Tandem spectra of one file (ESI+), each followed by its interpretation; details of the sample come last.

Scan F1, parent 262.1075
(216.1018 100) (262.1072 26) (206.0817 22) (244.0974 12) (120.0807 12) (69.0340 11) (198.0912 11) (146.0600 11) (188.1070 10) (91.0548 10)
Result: The ion is C14H16NO4+. Likely class: Carboxylic acids and derivatives. Retention time: 3.5 min.
Ranked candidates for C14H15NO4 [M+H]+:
- CC1CC(=O)N(C(Cc2ccccc2)C(=O)O)C1=O, p=0.23
- something else, p=0.77
Peak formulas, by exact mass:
- 69.0340 C4H5O+
- 91.0548 C7H7+
- 120.0807 C8H10N+
- 146.0600 C9H8NO+
- 188.1070 C12H14NO+ (C2H2O3 lost)
- 198.0912 C13H12NO+ (CH2O2 + H2O lost)
- 206.0817 C11H12NO3+ (C3H4O lost)
- 216.1018 C13H14NO2+ (CH2O2 lost)
- 244.0974 C14H14NO3+ (H2O lost)
- 262.1072 C14H16NO4+ (precursor)

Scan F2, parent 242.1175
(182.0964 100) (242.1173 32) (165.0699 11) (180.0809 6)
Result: The ion is C15H16NO2+. Retention time: 3.8 min.
Peak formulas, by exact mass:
- 165.0699 C13H9+ (C2H7NO2 lost)
- 180.0809 C13H10N+ (C2H6O2 lost)
- 182.0964 C13H12N+ (C2H4O2 lost)
- 242.1173 C15H16NO2+ (precursor)

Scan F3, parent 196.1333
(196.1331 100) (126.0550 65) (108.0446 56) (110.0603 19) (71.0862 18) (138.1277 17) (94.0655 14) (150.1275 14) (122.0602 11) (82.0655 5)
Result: The ion is C11H18NO2+. Retention time: 3.7 min.
Peak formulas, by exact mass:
- 71.0862 C5H11+
- 82.0655 C5H8N+
- 94.0655 C6H8N+
- 108.0446 C6H6NO+ (C5H12O lost)
- 110.0603 C6H8NO+ (C5H10O lost)
- 122.0602 C7H8NO+ (C4H10O lost)
- 126.0550 C6H8NO2+ (C5H10 lost)
- 138.1277 C9H16N+ (C2H2O2 lost)
- 150.1275 C10H16N+ (CH2O2 lost)
- 196.1331 C11H18NO2+ (precursor)

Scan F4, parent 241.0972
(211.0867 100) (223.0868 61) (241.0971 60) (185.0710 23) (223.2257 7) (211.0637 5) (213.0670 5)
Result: Ion C14H13N2O2+, likely [M+H]+ of C14H12N2O2; structure open. Retention time: 3.4 min.
Ranked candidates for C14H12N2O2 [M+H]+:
- 3-hydroxy-1-(9H-pyrido[3,4-b]indol-1-yl)propan-1-one, O=C(CCO)c1nccc2c1[nH]c1ccccc12 (in silico), p=0.21
- something else, p=0.79
Peak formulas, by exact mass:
- 185.0710 C11H9N2O+ (C3H4O lost)
- 211.0867 C13H11N2O+ (CH2O lost)
- 213.0670 C12H9N2O2+ (C2H4 lost)
- 223.0868 C14H11N2O+ (H2O lost)
- 241.0971 C14H13N2O2+ (precursor)

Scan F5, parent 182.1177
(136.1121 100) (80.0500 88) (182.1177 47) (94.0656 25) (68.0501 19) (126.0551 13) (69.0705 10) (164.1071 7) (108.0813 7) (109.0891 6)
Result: The ion is C10H16NO2+. Likely class: Carboxylic acids and derivatives. Possibly formed in the source. Retention time: 3.9 min.
Peak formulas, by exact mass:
- 68.0501 C4H6N+
- 69.0705 C5H9+
- 80.0500 C5H6N+
- 94.0656 C6H8N+ (C4H8O2 lost)
- 108.0813 C7H10N+ (C3H6O2 lost)
- 126.0551 C6H8NO2+ (C4H8 lost)
- 136.1121 C9H14N+ (CH2O2 lost)
- 164.1071 C10H14NO+ (H2O lost)
- 182.1177 C10H16NO2+ (precursor)

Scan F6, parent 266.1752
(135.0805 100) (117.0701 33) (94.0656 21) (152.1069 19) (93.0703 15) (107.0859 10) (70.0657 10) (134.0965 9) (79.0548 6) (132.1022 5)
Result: The ion is C15H24NO3+. Retention time: 3.5 min.
Peak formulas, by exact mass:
- 70.0657 C4H8N+
- 79.0548 C6H7+
- 93.0703 C7H9+
- 94.0656 C6H8N+
- 107.0859 C8H11+
- 117.0701 C9H9+
- 132.1022 C6H14NO2+
- 134.0965 C9H12N+
- 135.0805 C9H11O+
- 152.1069 C9H14NO+

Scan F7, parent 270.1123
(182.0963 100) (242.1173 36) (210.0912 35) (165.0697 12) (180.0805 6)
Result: Ion C16H16NO3+, likely [M+H]+ of C16H15NO3; structure open. Retention time: 3.8 min.
Peak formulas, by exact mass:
- 165.0697 C13H9+
- 180.0805 C13H10N+ (C3H6O3 lost)
- 182.0963 C13H12N+ (C3H4O3 lost)
- 210.0912 C14H12NO+ (C2H4O2 lost)
- 242.1173 C15H16NO2+ (CO lost)

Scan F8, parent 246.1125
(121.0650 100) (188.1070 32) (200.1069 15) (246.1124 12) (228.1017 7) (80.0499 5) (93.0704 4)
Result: The ion is C14H16NO3+. Retention time: 3.3 min.
Peak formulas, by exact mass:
- 80.0499 C5H6N+
- 93.0704 C7H9+
- 121.0650 C8H9O+
- 188.1070 C12H14NO+ (C2H2O2 lost)
- 200.1069 C13H14NO+ (CH2O2 lost)
- 228.1017 C14H14NO2+ (H2O lost)
- 246.1124 C14H16NO3+ (precursor)

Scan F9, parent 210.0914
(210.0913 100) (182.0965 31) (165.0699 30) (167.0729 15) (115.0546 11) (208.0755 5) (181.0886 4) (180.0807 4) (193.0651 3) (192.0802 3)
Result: The ion is C14H12NO+. Retention time: 3.3 min.
Peak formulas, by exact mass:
- 115.0546 C9H7+ (C5H5NO lost)
- 165.0699 C13H9+ (CH3NO lost)
- 167.0729 C12H9N+•
- 180.0807 C13H10N+ (CH2O lost)
- 181.0886 C13H11N+•
- 182.0965 C13H12N+ (CO lost)
- 193.0651 C14H9O+ (NH3 lost)
- 210.0913 C14H12NO+ (precursor)

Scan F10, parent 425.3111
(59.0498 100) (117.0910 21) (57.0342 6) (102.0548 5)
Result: C21H44O8, seen as [M+H]+; assigned to PPG (7), CC(O)COC(C)COC(C)COC(C)COC(C)COC(C)COC(C)CO. Likely class: Organooxygen compounds. Retention time: 3.7 min.
Ranked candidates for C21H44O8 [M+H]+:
- PPG (7), CC(O)COC(C)COC(C)COC(C)COC(C)COC(C)COC(C)CO, p=0.97
- something else, p=0.03
Peak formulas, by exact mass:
- 57.0342 C3H5O+
- 59.0498 C3H7O+
- 117.0910 C6H13O2+

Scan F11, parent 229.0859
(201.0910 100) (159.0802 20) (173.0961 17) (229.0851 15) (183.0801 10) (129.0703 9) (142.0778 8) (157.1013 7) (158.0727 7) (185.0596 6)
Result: The ion is C14H13O3+. Retention time: 3.8 min.
Peak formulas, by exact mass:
- 129.0703 C10H9+
- 157.1013 C12H13+ (C2O3 lost)
- 159.0802 C11H11O+ (C3H2O2 lost)
- 173.0961 C12H13O+ (C2O2 lost)
- 183.0801 C13H11O+ (CH2O2 lost)
- 185.0596 C12H9O2+ (C2H4O lost)
- 201.0910 C13H13O2+ (CO lost)
- 229.0851 C14H13O3+ (precursor)

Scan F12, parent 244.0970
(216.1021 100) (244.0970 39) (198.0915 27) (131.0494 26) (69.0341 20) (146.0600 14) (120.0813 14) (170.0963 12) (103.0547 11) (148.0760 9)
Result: The ion is C14H14NO3+. Retention time: 3.5 min.
Peak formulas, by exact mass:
- 69.0341 C4H5O+
- 103.0547 C8H7+
- 120.0813 C8H10N+
- 131.0494 C9H7O+
- 146.0600 C9H8NO+ (C5H6O2 lost)
- 148.0760 C9H10NO+ (C5H4O2 lost)
- 170.0963 C12H12N+ (C2H2O3 lost)
- 198.0915 C13H12NO+ (CH2O2 lost)
- 216.1021 C13H14NO2+ (CO lost)
- 244.0970 C14H14NO3+ (precursor)

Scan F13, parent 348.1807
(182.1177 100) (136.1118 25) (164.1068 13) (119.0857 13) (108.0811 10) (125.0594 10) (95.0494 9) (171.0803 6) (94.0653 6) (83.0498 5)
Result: The ion is C19H26NO5+. Retention time: 3.5 min.
Peak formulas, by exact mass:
- 83.0498 C5H7O+
- 94.0653 C6H8N+
- 95.0494 C6H7O+
- 108.0811 C7H10N+
- 119.0857 C9H11+
- 125.0594 C7H9O2+
- 136.1118 C9H14N+
- 164.1068 C10H14NO+
- 171.0803 C12H11O+
- 182.1177 C10H16NO2+

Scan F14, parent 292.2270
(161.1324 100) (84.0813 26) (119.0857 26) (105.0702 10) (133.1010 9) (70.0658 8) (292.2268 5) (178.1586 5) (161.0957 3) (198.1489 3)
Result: The ion is C18H30NO2+. Retention time: 3.7 min.
Peak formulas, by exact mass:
- 70.0658 C4H8N+
- 84.0813 C5H10N+
- 105.0702 C8H9+
- 119.0857 C9H11+
- 133.1010 C10H13+
- 161.1324 C12H17+
- 178.1586 C12H20N+
- 292.2268 C18H30NO2+ (precursor)

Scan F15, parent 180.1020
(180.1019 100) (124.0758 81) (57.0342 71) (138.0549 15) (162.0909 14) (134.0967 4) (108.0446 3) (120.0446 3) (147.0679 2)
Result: Ion C10H14NO2+, likely [M+H]+ of C10H13NO2; structure open. Retention time: 3.4 min.
Peak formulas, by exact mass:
- 57.0342 C3H5O+
- 124.0758 C7H10NO+ (C3H4O lost)
- 134.0967 C9H12N+ (CH2O2 lost)
- 138.0549 C7H8NO2+ (C3H6 lost)
- 162.0909 C10H12NO+ (H2O lost)
- 180.1019 C10H14NO2+ (precursor)

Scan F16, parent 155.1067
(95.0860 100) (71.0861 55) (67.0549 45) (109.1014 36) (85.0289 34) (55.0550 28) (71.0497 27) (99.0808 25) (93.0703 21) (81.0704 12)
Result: The ion is C9H15O2+. Retention time: 3.4 min.
Ranked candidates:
- 5-pentyl-3H-furan-2-one, CCCCCC1=CCC(=O)O1 as [M+H]+, p=0.10
- 4-oxononanoic acid, CCCCCC(=O)CCC(=O)O as [M+H-H2O]+, p=0.06
- something else, p=0.84
Peak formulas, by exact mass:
- 55.0550 C4H7+
- 67.0549 C5H7+ (C4H8O2 lost)
- 71.0497 C4H7O+ (C5H8O lost)
- 71.0861 C5H11+ (C4H4O2 lost)
- 81.0704 C6H9+ (C3H6O2 lost)
- 85.0289 C4H5O2+ (C5H10 lost)
- 93.0703 C7H9+ (C2H6O2 lost)
- 95.0860 C7H11+ (C2H4O2 lost)
- 99.0808 C6H11O+ (C3H4O lost)
- 109.1014 C8H13+ (CH2O2 lost)

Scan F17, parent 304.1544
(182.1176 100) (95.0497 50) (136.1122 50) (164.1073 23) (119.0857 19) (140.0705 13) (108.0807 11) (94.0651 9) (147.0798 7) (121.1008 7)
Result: The ion is C17H22NO4+. Retention time: 3.5 min.
Peak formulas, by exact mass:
- 94.0651 C6H8N+
- 95.0497 C6H7O+
- 108.0807 C7H10N+
- 119.0857 C9H11+
- 121.1008 C9H13+
- 136.1122 C9H14N+
- 140.0705 C7H10NO2+
- 147.0798 C10H11O+
- 164.1073 C10H14NO+
- 182.1176 C10H16NO2+

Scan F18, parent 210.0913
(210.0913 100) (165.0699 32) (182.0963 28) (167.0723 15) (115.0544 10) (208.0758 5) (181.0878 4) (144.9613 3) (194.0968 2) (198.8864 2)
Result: The ion is C14H12NO+. Retention time: 3.8 min.
Peak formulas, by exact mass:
- 115.0544 C9H7+ (C5H5NO lost)
- 165.0699 C13H9+ (CH3NO lost)
- 167.0723 C12H9N+•
- 182.0963 C13H12N+ (CO lost)
- 210.0913 C14H12NO+ (precursor)

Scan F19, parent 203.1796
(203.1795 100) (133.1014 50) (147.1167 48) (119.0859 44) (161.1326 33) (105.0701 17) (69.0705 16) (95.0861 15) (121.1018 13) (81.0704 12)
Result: The ion is C15H23+. Retention time: 3.6 min.
Peak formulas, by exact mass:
- 69.0705 C5H9+
- 81.0704 C6H9+
- 95.0861 C7H11+
- 105.0701 C8H9+ (C7H14 lost)
- 119.0859 C9H11+ (C6H12 lost)
- 121.1018 C9H13+ (C6H10 lost)
- 133.1014 C10H13+ (C5H10 lost)
- 147.1167 C11H15+ (C4H8 lost)
- 161.1326 C12H17+ (C3H6 lost)
- 203.1795 C15H23+ (precursor)

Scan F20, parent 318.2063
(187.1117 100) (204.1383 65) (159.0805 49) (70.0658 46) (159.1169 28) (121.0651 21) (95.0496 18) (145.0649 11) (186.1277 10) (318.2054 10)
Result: The ion is C19H28NO3+. Retention time: 3.7 min.
Peak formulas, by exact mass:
- 70.0658 C4H8N+
- 95.0496 C6H7O+
- 121.0651 C8H9O+
- 145.0649 C10H9O+
- 159.0805 C11H11O+
- 159.1169 C12H15+
- 186.1277 C13H16N+
- 187.1117 C13H15O+
- 204.1383 C13H18NO+
- 318.2054 C19H28NO3+ (precursor)

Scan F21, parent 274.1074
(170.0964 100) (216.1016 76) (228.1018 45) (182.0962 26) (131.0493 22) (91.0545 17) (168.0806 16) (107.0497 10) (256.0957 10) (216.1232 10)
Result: Ion C15H16NO4+, likely [M+H]+ of C15H15NO4; structure open. Retention time: 3.4 min.
Ranked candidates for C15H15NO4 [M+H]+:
- O=C(CO)c1cccn1C(Cc1ccccc1)C(=O)O (in silico), p=0.13
- something else, p=0.87
Peak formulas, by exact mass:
- 91.0545 C7H7+
- 107.0497 C7H7O+
- 131.0493 C9H7O+
- 168.0806 C12H10N+
- 170.0964 C12H12N+
- 182.0962 C13H12N+ (C2H4O4 lost)
- 216.1016 C13H14NO2+ (C2H2O2 lost)
- 228.1018 C14H14NO2+ (CH2O2 lost)

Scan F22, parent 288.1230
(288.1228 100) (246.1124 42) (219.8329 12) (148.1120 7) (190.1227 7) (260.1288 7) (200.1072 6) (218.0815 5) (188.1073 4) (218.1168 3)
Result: Ion C16H18NO4+, likely [M+H]+ of C16H17NO4; structure open. Retention time: 3.4 min.
Peak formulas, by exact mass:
- 148.1120 C10H14N+
- 188.1073 C12H14NO+
- 190.1227 C12H16NO+ (C4H2O3 lost)
- 200.1072 C13H14NO+ (C3H4O3 lost)
- 218.0815 C12H12NO3+ (C4H6O lost)
- 246.1124 C14H16NO3+ (C2H2O lost)
- 260.1288 C15H18NO3+ (CO lost)
- 288.1228 C16H18NO4+ (precursor)

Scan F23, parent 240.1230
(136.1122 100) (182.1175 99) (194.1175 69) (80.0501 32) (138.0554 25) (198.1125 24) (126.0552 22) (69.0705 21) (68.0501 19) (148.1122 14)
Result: Ion C12H18NO4+, likely [M+H]+ of C12H17NO4; structure open. Likely class: Carboxylic acids and derivatives. Retention time: 3.3 min.
Ranked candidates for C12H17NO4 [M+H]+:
- 2-[2-(2-hydroxyacetyl)pyrrol-1-yl]-3-methylpentanoic acid, CCC(C)C(C(=O)O)n1cccc1C(=O)CO, p=0.12
- something else, p=0.88
Peak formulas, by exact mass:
- 68.0501 C4H6N+
- 69.0705 C5H9+
- 80.0501 C5H6N+
- 126.0552 C6H8NO2+
- 136.1122 C9H14N+
- 138.0554 C7H8NO2+
- 148.1122 C10H14N+ (C2H4O4 lost)
- 182.1175 C10H16NO2+ (C2H2O2 lost)
- 194.1175 C11H16NO2+ (CH2O2 lost)
- 198.1125 C10H16NO3+ (C2H2O lost)

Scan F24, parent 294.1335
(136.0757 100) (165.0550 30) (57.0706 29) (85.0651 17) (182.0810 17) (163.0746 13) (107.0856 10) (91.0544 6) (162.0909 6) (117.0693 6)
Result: Ion C15H20NO5+, likely [M+H]+ of C15H19NO5; structure open. Likely class: Carboxylic acids and derivatives. Retention time: 3.6 min.
Peak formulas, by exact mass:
- 57.0706 C4H9+
- 85.0651 C5H9O+
- 91.0544 C7H7+
- 107.0856 C8H11+
- 117.0693 C9H9+
- 136.0757 C8H10NO+
- 162.0909 C10H12NO+
- 165.0550 C9H9O3+
- 182.0810 C9H12NO3+

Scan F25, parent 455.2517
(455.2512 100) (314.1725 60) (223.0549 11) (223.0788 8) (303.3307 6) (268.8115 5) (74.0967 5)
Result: Not annotated. Retention time: 3.8 min.

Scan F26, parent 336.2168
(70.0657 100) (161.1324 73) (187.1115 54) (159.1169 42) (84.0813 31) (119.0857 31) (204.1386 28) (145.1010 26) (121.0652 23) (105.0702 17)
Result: Ion C19H30NO4+, likely [M+H]+ of C19H29NO4; structure open. Retention time: 3.7 min.
Peak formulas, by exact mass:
- 70.0657 C4H8N+
- 84.0813 C5H10N+
- 105.0702 C8H9+
- 119.0857 C9H11+
- 121.0652 C8H9O+
- 145.1010 C11H13+
- 159.1169 C12H15+
- 161.1324 C12H17+
- 187.1115 C13H15O+
- 204.1386 C13H18NO+

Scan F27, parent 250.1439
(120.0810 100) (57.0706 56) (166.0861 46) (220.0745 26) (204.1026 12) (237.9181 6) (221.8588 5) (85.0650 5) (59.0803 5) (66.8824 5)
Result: The ion is C14H20NO3+. Likely class: Carboxylic acids and derivatives. Retention time: 3.6 min.
Peak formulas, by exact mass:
- 57.0706 C4H9+
- 85.0650 C5H9O+
- 120.0810 C8H10N+
- 166.0861 C9H12NO2+ (C5H8O lost)
- 204.1026 C12H14NO2+ (C2H6O lost)

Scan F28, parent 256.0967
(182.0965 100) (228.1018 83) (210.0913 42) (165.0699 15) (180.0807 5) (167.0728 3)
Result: Ion C15H14NO3+, likely [M+H]+ of C15H13NO3; structure open. Retention time: 3.3 min.
Ranked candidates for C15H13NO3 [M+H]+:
- O=Cc1ccc2n1C(Cc1ccccc1)C(=O)OC2, p=0.16
- something else, p=0.84
Peak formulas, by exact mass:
- 165.0699 C13H9+ (C2H5NO3 lost)
- 180.0807 C13H10N+ (C2H4O3 lost)
- 182.0965 C13H12N+ (C2H2O3 lost)
- 210.0913 C14H12NO+ (CH2O2 lost)
- 228.1018 C14H14NO2+ (CO lost)

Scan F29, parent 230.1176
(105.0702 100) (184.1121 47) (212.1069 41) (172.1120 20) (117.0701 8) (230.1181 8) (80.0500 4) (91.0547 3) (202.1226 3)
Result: Ion C14H16NO2+, likely [M+H]+ of C14H15NO2; structure open. Retention time: 3.9 min.
Ranked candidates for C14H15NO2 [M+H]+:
- Ganodine, O=Cc1ccc(CO)n1CCc1ccccc1, p=0.30
- O=C(CO)c1cccn1CCc1ccccc1 (in silico), p=0.06
- something else, p=0.64
Peak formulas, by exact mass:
- 80.0500 C5H6N+
- 105.0702 C8H9+
- 117.0701 C9H9+
- 172.1120 C12H14N+ (C2H2O2 lost)
- 184.1121 C13H14N+ (CH2O2 lost)
- 212.1069 C14H14NO+ (H2O lost)
- 230.1181 C14H16NO2+ (precursor)

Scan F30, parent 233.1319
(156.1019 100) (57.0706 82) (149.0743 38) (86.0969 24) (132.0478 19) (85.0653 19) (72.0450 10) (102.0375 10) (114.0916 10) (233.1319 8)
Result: Ion C10H21N2O2S+, likely [M+H]+ of C10H20N2O2S; structure open. Likely class: Carboxylic acids and derivatives. Retention time: 3.3 min.
Ranked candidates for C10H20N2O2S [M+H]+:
- CCC(C)C(=O)NCCC(=O)NCCS (in silico), p=0.15
- something else, p=0.85
Peak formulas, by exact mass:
- 57.0706 C4H9+
- 72.0450 C3H6NO+
- 85.0653 C5H9O+
- 86.0969 C5H12N+
- 102.0375 C4H8NS+
- 114.0916 C6H12NO+
- 132.0478 C5H10NOS+
- 149.0743 C5H13N2OS+ (C5H8O lost)
- 156.1019 C8H14NO2+ (C2H7NS lost)
- 233.1319 C10H21N2O2S+ (precursor)

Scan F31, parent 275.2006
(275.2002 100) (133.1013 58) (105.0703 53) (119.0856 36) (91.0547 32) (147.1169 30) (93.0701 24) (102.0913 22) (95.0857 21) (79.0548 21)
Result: The ion is C18H27O2+. Likely class: Fatty Acyls. Retention time: 3.8 min.
Peak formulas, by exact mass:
- 79.0548 C6H7+
- 91.0547 C7H7+
- 93.0701 C7H9+
- 95.0857 C7H11+
- 105.0703 C8H9+
- 119.0856 C9H11+
- 133.1013 C10H13+
- 147.1169 C11H15+
- 275.2002 C18H27O2+ (precursor)

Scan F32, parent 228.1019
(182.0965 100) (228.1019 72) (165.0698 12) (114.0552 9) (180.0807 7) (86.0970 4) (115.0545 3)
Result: The ion is C14H14NO2+. Retention time: 3.3 min.
Peak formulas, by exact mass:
- 114.0552 C5H8NO2+
- 165.0698 C13H9+ (CH5NO2 lost)
- 180.0807 C13H10N+ (CH4O2 lost)
- 182.0965 C13H12N+ (CH2O2 lost)
- 228.1019 C14H14NO2+ (precursor)

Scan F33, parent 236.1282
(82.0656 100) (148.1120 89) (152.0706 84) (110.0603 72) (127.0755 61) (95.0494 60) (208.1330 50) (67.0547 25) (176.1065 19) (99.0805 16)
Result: Ion C13H18NO3+, likely [M+H]+ of C13H17NO3; structure open. Retention time: 3.6 min.
Peak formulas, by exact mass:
- 67.0547 C5H7+
- 82.0656 C5H8N+
- 95.0494 C6H7O+
- 99.0805 C6H11O+
- 110.0603 C6H8NO+
- 127.0755 C7H11O2+
- 148.1120 C10H14N+ (C3H4O3 lost)
- 152.0706 C8H10NO2+ (C5H8O lost)
- 176.1065 C11H14NO+ (C2H4O2 lost)
- 208.1330 C12H18NO2+ (CO lost)

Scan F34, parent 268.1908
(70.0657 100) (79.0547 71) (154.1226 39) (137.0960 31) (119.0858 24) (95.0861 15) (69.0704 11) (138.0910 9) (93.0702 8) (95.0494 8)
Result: The ion is C15H26NO3+. Retention time: 3.5 min.
Peak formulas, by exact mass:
- 69.0704 C5H9+
- 70.0657 C4H8N+
- 79.0547 C6H7+
- 93.0702 C7H9+
- 95.0494 C6H7O+
- 95.0861 C7H11+
- 119.0858 C9H11+
- 137.0960 C9H13O+
- 138.0910 C8H12NO+
- 154.1226 C9H16NO+

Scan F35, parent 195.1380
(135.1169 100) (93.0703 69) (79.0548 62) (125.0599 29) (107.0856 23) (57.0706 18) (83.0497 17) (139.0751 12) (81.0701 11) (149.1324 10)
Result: The ion is C12H19O2+. Retention time: 3.4 min.
Peak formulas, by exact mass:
- 57.0706 C4H9+
- 79.0548 C6H7+
- 81.0701 C6H9+
- 83.0497 C5H7O+
- 93.0703 C7H9+
- 107.0856 C8H11+ (C4H8O2 lost)
- 125.0599 C7H9O2+ (C5H10 lost)
- 135.1169 C10H15+ (C2H4O2 lost)
- 139.0751 C8H11O2+ (C4H8 lost)
- 149.1324 C11H17+ (CH2O2 lost)

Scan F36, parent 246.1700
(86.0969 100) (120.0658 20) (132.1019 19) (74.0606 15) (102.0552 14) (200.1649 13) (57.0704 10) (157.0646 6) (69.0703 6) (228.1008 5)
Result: The ion is C12H24NO4+. Likely class: Carboxylic acids and derivatives. Retention time: 3.6 min.
Peak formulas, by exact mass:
- 57.0704 C4H9+
- 69.0703 C5H9+
- 74.0606 C3H8NO+
- 86.0969 C5H12N+
- 102.0552 C4H8NO2+
- 120.0658 C4H10NO3+
- 132.1019 C6H14NO2+
- 200.1649 C11H22NO2+ (CH2O2 lost)

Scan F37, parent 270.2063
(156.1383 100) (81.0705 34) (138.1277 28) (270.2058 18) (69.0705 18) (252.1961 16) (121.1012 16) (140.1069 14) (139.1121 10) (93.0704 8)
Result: Ion C15H28NO3+, likely [M+H]+ of C15H27NO3; structure open. Retention time: 3.7 min.
Peak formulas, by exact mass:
- 69.0705 C5H9+
- 81.0705 C6H9+
- 93.0704 C7H9+
- 121.1012 C9H13+
- 138.1277 C9H16N+
- 139.1121 C9H15O+
- 140.1069 C8H14NO+
- 156.1383 C9H18NO+
- 252.1961 C15H26NO2+ (H2O lost)
- 270.2058 C15H28NO3+ (precursor)

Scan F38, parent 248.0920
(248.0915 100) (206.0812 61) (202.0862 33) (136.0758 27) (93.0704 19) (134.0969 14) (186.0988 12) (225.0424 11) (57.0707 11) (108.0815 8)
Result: The ion is C13H14NO4+. Retention time: 3.6 min.
Peak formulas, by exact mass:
- 57.0707 C4H9+
- 93.0704 C7H9+
- 108.0815 C7H10N+
- 134.0969 C9H12N+
- 136.0758 C8H10NO+
- 202.0862 C12H12NO2+ (CH2O2 lost)
- 206.0812 C11H12NO3+ (C2H2O lost)
- 248.0915 C13H14NO4+ (precursor)

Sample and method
Listed for the study as a whole: Botrytis cinerea, Bacillus subtilis
Instrument: Q Exactive HF
Preparation in this study: Cell pellets extracted with 80% methanol; supernatants extracted with ethyl acetate; dried. UHPLC C18 (Kinetex 50x1 mm), 5 min water/acetonitrile formic acid gradient, Q Exactive HF, positive HESI, DDA.
Study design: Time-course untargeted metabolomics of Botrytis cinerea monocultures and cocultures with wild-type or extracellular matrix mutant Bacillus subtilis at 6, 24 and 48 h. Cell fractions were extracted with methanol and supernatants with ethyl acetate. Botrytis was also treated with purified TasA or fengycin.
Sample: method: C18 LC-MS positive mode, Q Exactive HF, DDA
Study: Botrytis-Bacillus - Interaction
Repository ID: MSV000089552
